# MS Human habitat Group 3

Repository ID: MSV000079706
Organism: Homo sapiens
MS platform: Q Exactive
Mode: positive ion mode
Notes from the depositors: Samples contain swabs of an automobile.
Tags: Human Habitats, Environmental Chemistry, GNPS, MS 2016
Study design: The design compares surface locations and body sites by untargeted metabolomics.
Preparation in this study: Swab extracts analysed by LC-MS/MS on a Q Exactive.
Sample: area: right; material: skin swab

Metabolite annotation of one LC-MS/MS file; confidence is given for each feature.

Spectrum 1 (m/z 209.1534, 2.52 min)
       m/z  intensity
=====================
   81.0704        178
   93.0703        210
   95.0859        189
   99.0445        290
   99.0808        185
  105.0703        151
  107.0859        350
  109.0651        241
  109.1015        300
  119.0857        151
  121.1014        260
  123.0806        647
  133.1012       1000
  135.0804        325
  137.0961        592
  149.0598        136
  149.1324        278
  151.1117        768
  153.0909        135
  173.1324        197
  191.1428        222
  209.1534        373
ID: Ion formula C13H21O2+; adduct and structure open.
Peak assignments: 81.0704 = C6H9+ | 93.0703 = C7H9+ | 95.0859 = C7H11+ | 99.0445 = C5H7O2+ | 99.0808 = C6H11O+ | 105.0703 = C8H9+ | 107.0859 = C8H11+ | 109.0651 = C7H9O+ | 109.1015 = C8H13+ | 119.0857 = C9H11+ | 121.1014 = C9H13+ | 123.0806 = C8H11O+ | 135.0804 = C9H11O+ | 137.0961 = C9H13O+ | 149.1324 = C11H17+ | 151.1117 = C10H15O+ | 153.0909 = C9H13O2+ | 173.1324 = C13H17+ | 191.1428 = C13H19O+ | 209.1534 = C13H21O2+ (precursor)

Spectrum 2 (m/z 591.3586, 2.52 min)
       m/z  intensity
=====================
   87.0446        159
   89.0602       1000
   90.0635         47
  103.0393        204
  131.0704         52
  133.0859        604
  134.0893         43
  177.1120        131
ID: [M+H]+ of HO-PEG13-OH (C26H54O14); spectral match. OCCOCCOCCOCCOCCOCCOCCOCCOCCOCCOCCOCCOCCO.
Peak assignments: 87.0446 = C4H7O2+ | 89.0602 = C4H9O2+ from *CCOCCO | 131.0704 = C6H11O3+

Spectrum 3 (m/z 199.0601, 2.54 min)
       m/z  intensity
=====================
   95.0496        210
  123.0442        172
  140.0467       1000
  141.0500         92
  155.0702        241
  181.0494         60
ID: Putatively Syringic acid (C9H10O5, [M+H]+): COc1cc(C(=O)O)cc(OC)c1O A positional isomer or stereoisomer could give the same spectrum.
Peak assignments: 95.0496 = C6H7O+ | 123.0442 = C7H7O2+ | 140.0467 = C7H8O3+• | 155.0702 = C8H11O3+ | 181.0494 = C9H9O4+

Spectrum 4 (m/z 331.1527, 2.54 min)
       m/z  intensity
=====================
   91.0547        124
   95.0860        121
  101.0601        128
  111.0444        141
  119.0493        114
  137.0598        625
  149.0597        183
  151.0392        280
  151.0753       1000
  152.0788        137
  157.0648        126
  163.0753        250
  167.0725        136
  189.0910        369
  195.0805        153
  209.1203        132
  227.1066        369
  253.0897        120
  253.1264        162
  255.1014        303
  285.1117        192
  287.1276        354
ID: Ion C19H23O5+, likely [M+H]+ of C19H22O5; structure open.
Peak assignments: 91.0547 = C7H7+ | 95.0860 = C7H11+ | 101.0601 = C5H9O2+ | 111.0444 = C6H7O2+ | 119.0493 = C8H7O+ | 137.0598 = C8H9O2+ | 149.0597 = C9H9O2+ | 151.0392 = C8H7O3+ | 151.0753 = C9H11O2+ | 157.0648 = C11H9O+ | 163.0753 = C10H11O2+ | 189.0910 = C12H13O2+ | 195.0805 = C14H11O+ | 227.1066 = C15H15O2+ | 255.1014 = C16H15O3+ | 285.1117 = C17H17O4+ | 287.1276 = C17H19O4+

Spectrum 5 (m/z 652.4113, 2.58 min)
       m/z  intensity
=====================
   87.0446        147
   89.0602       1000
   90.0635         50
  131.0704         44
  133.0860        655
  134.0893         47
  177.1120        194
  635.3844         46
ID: C28H58O15, [M+NH4]+: HO-PEG14-OH or an isomer (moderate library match). OCCOCCOCCOCCOCCOCCOCCOCCOCCOCCOCCOCCOCCOCCO.
Peak assignments: 87.0446 = C4H7O2+ | 89.0602 = C4H9O2+ | 131.0704 = C6H11O3+

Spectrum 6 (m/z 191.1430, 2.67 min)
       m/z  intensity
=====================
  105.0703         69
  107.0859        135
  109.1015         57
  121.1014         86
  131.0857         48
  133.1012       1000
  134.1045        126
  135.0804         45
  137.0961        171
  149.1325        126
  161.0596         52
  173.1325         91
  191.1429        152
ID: Ion formula C13H19O+; adduct and structure open.
Peak assignments: 105.0703 = C8H9+ | 107.0859 = C8H11+ | 109.1015 = C8H13+ | 121.1014 = C9H13+ | 131.0857 = C10H11+ | 135.0804 = C9H11O+ | 137.0961 = C9H13O+ | 149.1325 = C11H17+ | 173.1325 = C13H17+ | 191.1429 = C13H19O+ (precursor)

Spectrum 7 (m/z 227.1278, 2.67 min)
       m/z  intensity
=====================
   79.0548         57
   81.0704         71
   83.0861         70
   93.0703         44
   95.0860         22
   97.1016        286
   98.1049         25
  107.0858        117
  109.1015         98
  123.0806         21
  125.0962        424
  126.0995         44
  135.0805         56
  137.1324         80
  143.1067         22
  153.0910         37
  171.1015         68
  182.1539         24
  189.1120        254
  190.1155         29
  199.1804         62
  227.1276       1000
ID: Ion formula C12H19O4+; adduct and structure open.
Peak assignments: 79.0548 = C6H7+ | 81.0704 = C6H9+ | 83.0861 = C6H11+ | 93.0703 = C7H9+ | 95.0860 = C7H11+ | 97.1016 = C7H13+ | 107.0858 = C8H11+ | 109.1015 = C8H13+ | 123.0806 = C8H11O+ | 125.0962 = C8H13O+ | 135.0805 = C9H11O+ | 137.1324 = C10H17+ | 143.1067 = C8H15O2+ | 153.0910 = C9H13O2+ | 171.1015 = C9H15O3+ | 189.1120 = C9H17O4+ | 227.1276 = C12H19O4+ (precursor)

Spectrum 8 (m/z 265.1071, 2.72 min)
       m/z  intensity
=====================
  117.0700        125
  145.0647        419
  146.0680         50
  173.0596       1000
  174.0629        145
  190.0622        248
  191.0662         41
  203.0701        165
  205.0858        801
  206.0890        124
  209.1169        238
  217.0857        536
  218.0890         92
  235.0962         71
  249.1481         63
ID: Ion formula C14H17O5+; adduct and structure open.
Peak assignments: 117.0700 = C9H9+ | 145.0647 = C10H9O+ | 173.0596 = C11H9O2+ | 190.0622 = C11H10O3+• | 203.0701 = C12H11O3+ | 205.0858 = C12H13O3+ | 209.1169 = C12H17O3+ | 217.0857 = C13H13O3+ | 235.0962 = C13H15O4+

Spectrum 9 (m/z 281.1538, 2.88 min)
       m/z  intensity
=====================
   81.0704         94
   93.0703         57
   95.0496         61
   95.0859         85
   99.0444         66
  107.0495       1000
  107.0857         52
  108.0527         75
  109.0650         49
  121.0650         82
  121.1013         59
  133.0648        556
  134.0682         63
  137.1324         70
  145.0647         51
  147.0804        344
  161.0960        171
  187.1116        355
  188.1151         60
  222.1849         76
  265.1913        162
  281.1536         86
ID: Ion formula C19H21O2+; adduct and structure open.
Peak assignments: 81.0704 = C6H9+ | 93.0703 = C7H9+ | 95.0496 = C6H7O+ | 95.0859 = C7H11+ | 99.0444 = C5H7O2+ | 107.0495 = C7H7O+ | 107.0857 = C8H11+ | 109.0650 = C7H9O+ | 121.0650 = C8H9O+ | 121.1013 = C9H13+ | 133.0648 = C9H9O+ | 145.0647 = C10H9O+ | 147.0804 = C10H11O+ | 161.0960 = C11H13O+ | 187.1116 = C13H15O+ | 281.1536 = C19H21O2+ (precursor)

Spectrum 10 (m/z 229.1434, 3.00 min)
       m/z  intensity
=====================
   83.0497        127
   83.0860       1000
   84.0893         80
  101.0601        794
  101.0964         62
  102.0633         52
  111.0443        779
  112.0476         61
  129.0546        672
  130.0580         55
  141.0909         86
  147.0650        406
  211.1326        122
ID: Ion formula C12H21O4+; adduct and structure open.
Candidates for C12H20O4 [M+H]+, with the chance of each: 1,8-dioxacyclotetradecane-2,7-dione, O=C1CCCCC(=O)OCCCCCCO1 (0.23) | CCC=CCCOC(=O)CCCCC(=O)O (in silico) (0.03) | none of these (0.74)
Peak assignments: 83.0497 = C5H7O+ | 83.0860 = C6H11+ | 101.0601 = C5H9O2+ | 101.0964 = C6H13O+ | 111.0443 = C6H7O2+ | 129.0546 = C6H9O3+ | 141.0909 = C8H13O2+ | 147.0650 = C6H11O4+ | 211.1326 = C12H19O3+

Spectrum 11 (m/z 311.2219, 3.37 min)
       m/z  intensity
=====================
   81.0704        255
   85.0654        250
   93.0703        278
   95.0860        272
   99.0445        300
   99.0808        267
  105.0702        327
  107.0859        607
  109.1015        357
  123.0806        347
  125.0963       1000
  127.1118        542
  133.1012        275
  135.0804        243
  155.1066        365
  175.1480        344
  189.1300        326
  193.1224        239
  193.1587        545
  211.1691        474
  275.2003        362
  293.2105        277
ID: Ion formula C18H31O4+; adduct and structure open.
Peak assignments: 81.0704 = C6H9+ | 85.0654 = C5H9O+ | 93.0703 = C7H9+ | 95.0860 = C7H11+ | 99.0445 = C5H7O2+ | 99.0808 = C6H11O+ | 105.0702 = C8H9+ | 107.0859 = C8H11+ | 109.1015 = C8H13+ | 123.0806 = C8H11O+ | 125.0963 = C8H13O+ | 127.1118 = C8H15O+ | 135.0804 = C9H11O+ | 155.1066 = C9H15O2+ | 175.1480 = C13H19+ | 193.1224 = C12H17O2+ | 193.1587 = C13H21O+ | 211.1691 = C13H23O2+ | 275.2003 = C18H27O2+ | 293.2105 = C18H29O3+

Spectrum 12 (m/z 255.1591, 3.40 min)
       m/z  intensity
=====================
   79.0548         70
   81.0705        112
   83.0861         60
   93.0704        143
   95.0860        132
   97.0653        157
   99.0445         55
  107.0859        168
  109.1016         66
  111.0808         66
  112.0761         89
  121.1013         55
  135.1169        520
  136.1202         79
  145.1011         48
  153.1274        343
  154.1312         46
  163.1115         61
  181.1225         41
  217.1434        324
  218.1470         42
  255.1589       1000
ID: Ion formula C14H23O4+; adduct and structure open.
Peak assignments: 79.0548 = C6H7+ | 81.0705 = C6H9+ | 83.0861 = C6H11+ | 93.0704 = C7H9+ | 95.0860 = C7H11+ | 97.0653 = C6H9O+ | 99.0445 = C5H7O2+ | 107.0859 = C8H11+ | 109.1016 = C8H13+ | 111.0808 = C7H11O+ | 121.1013 = C9H13+ | 135.1169 = C10H15+ | 145.1011 = C11H13+ | 153.1274 = C10H17O+ | 163.1115 = C11H15O+ | 181.1225 = C11H17O2+ | 217.1434 = C11H21O4+ | 255.1589 = C14H23O4+ (precursor)

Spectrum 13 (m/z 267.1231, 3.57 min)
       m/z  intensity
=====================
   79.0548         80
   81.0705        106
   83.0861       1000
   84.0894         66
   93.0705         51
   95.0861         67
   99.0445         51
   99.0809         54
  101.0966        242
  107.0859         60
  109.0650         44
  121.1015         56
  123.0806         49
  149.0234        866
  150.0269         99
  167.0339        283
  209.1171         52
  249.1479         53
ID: Ion C14H19O5+, likely [M+H]+ of C14H18O5; structure open.
Peak assignments: 79.0548 = C6H7+ | 81.0705 = C6H9+ | 83.0861 = C6H11+ | 93.0705 = C7H9+ | 95.0861 = C7H11+ | 99.0445 = C5H7O2+ | 99.0809 = C6H11O+ | 101.0966 = C6H13O+ | 107.0859 = C8H11+ | 109.0650 = C7H9O+ | 121.1015 = C9H13+ | 123.0806 = C8H11O+ | 149.0234 = C8H5O3+ | 167.0339 = C8H7O4+ | 209.1171 = C12H17O3+

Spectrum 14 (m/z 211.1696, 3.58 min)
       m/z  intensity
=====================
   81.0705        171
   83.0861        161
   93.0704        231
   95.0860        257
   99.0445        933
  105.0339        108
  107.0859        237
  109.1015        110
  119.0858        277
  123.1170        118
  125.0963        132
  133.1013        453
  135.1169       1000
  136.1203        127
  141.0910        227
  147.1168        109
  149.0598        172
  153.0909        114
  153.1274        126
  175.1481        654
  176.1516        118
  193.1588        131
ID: Ion C13H23O2+, likely [M+H]+ of C13H22O2; structure open.
Peak assignments: 81.0705 = C6H9+ | 83.0861 = C6H11+ | 93.0704 = C7H9+ | 95.0860 = C7H11+ | 99.0445 = C5H7O2+ | 107.0859 = C8H11+ | 109.1015 = C8H13+ | 123.1170 = C9H15+ | 125.0963 = C8H13O+ | 135.1169 = C10H15+ | 141.0910 = C8H13O2+ | 147.1168 = C11H15+ | 153.0909 = C9H13O2+ | 153.1274 = C10H17O+ | 175.1481 = C13H19+ | 193.1588 = C13H21O+

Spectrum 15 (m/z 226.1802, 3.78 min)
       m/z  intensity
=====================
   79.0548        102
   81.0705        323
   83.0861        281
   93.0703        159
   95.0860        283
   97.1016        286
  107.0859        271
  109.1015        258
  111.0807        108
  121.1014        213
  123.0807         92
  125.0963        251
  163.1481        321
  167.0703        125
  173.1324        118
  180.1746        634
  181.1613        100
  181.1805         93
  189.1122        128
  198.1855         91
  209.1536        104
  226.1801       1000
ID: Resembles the [M+H-H2O]+ spectrum of Brassylic acid (O=C(O)CCCCCCCCCCCC(=O)O, m/z 227.1642); the precursor differs by +HN -O. (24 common, 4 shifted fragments) That gives C13H24NO2+. The scaffold is a hypothesis.
Peak assignments: 79.0548 = C6H7+ | 81.0705 = C6H9+ | 83.0861 = C6H11+ | 93.0703 = C7H9+ | 95.0860 = C7H11+ | 97.1016 = C7H13+ | 107.0859 = C8H11+ | 109.1015 = C8H13+ | 111.0807 = C7H11O+ | 121.1014 = C9H13+ | 125.0963 = C8H13O+ | 163.1481 = C12H19+ | 173.1324 = C13H17+ | 180.1746 = C12H22N+ | 209.1536 = C13H21O2+ | 226.1801 = C13H24NO2+ (precursor)

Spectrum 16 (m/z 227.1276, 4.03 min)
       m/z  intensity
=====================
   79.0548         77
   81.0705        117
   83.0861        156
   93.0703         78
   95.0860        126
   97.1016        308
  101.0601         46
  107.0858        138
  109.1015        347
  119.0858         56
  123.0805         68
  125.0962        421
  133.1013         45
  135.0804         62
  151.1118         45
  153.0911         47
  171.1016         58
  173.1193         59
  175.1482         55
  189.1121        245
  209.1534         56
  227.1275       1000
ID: Ion formula C12H19O4+; adduct and structure open. Possibly formed in the source.
Peak assignments: 79.0548 = C6H7+ | 81.0705 = C6H9+ | 83.0861 = C6H11+ | 93.0703 = C7H9+ | 95.0860 = C7H11+ | 97.1016 = C7H13+ | 101.0601 = C5H9O2+ | 107.0858 = C8H11+ | 109.1015 = C8H13+ | 119.0858 = C9H11+ | 123.0805 = C8H11O+ | 125.0962 = C8H13O+ | 135.0804 = C9H11O+ | 151.1118 = C10H15O+ | 153.0911 = C9H13O2+ | 171.1016 = C9H15O3+ | 189.1121 = C9H17O4+ | 227.1275 = C12H19O4+ (precursor)

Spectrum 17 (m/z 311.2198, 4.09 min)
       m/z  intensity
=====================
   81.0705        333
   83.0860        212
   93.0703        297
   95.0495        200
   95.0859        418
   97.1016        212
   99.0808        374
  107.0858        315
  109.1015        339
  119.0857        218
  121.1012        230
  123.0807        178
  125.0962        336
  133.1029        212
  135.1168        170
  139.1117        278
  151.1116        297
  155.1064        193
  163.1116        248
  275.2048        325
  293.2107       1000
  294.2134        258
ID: Ion formula C18H31O4+; adduct and structure open.
Peak assignments: 81.0705 = C6H9+ | 83.0860 = C6H11+ | 93.0703 = C7H9+ | 95.0495 = C6H7O+ | 95.0859 = C7H11+ | 97.1016 = C7H13+ | 99.0808 = C6H11O+ | 107.0858 = C8H11+ | 109.1015 = C8H13+ | 119.0857 = C9H11+ | 121.1012 = C9H13+ | 123.0807 = C8H11O+ | 125.0962 = C8H13O+ | 135.1168 = C10H15+ | 139.1117 = C9H15O+ | 151.1116 = C10H15O+ | 155.1064 = C9H15O2+ | 163.1116 = C11H15O+ | 293.2107 = C18H29O3+

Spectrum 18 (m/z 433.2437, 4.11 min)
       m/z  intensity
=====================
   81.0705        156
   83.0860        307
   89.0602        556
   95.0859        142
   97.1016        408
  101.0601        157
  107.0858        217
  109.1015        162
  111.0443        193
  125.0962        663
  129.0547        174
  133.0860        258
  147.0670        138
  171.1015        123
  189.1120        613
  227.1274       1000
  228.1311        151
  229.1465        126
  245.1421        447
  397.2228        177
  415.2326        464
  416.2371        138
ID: Ion formula probably C21H37O9+.
Peak assignments: 81.0705 = C6H9+ | 83.0860 = C6H11+ | 89.0602 = C4H9O2+ | 95.0859 = C7H11+ | 97.1016 = C7H13+ | 101.0601 = C5H9O2+ | 107.0858 = C8H11+ | 109.1015 = C8H13+ | 111.0443 = C6H7O2+ | 125.0962 = C8H13O+ | 129.0547 = C6H9O3+ | 171.1015 = C9H15O3+ | 189.1120 = C9H17O4+ | 227.1274 = C12H19O4+ | 397.2228 = C21H33O7+ | 415.2326 = C21H35O8+

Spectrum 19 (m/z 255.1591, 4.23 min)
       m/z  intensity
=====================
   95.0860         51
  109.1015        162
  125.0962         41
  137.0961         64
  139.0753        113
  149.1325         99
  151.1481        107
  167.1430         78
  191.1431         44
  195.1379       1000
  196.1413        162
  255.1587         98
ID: Ion formula C14H23O4+; adduct and structure open.
Peak assignments: 95.0860 = C7H11+ | 109.1015 = C8H13+ | 125.0962 = C8H13O+ | 137.0961 = C9H13O+ | 139.0753 = C8H11O2+ | 149.1325 = C11H17+ | 151.1481 = C11H19+ | 167.1430 = C11H19O+ | 191.1431 = C13H19O+ | 195.1379 = C12H19O2+ | 255.1587 = C14H23O4+ (precursor)

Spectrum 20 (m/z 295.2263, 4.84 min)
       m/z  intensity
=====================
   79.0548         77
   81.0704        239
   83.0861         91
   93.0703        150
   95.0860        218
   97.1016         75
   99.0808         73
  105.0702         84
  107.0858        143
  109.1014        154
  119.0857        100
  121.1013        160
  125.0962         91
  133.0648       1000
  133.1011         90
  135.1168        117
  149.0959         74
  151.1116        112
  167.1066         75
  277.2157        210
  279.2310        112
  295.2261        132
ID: Ion C18H31O3+, likely [M+H]+ of C18H30O3; structure open.
Peak assignments: 79.0548 = C6H7+ | 81.0704 = C6H9+ | 83.0861 = C6H11+ | 93.0703 = C7H9+ | 95.0860 = C7H11+ | 97.1016 = C7H13+ | 99.0808 = C6H11O+ | 105.0702 = C8H9+ | 107.0858 = C8H11+ | 109.1014 = C8H13+ | 119.0857 = C9H11+ | 121.1013 = C9H13+ | 125.0962 = C8H13O+ | 133.0648 = C9H9O+ | 135.1168 = C10H15+ | 149.0959 = C10H13O+ | 151.1116 = C10H15O+ | 167.1066 = C10H15O2+ | 277.2157 = C18H29O2+ | 295.2261 = C18H31O3+ (precursor)
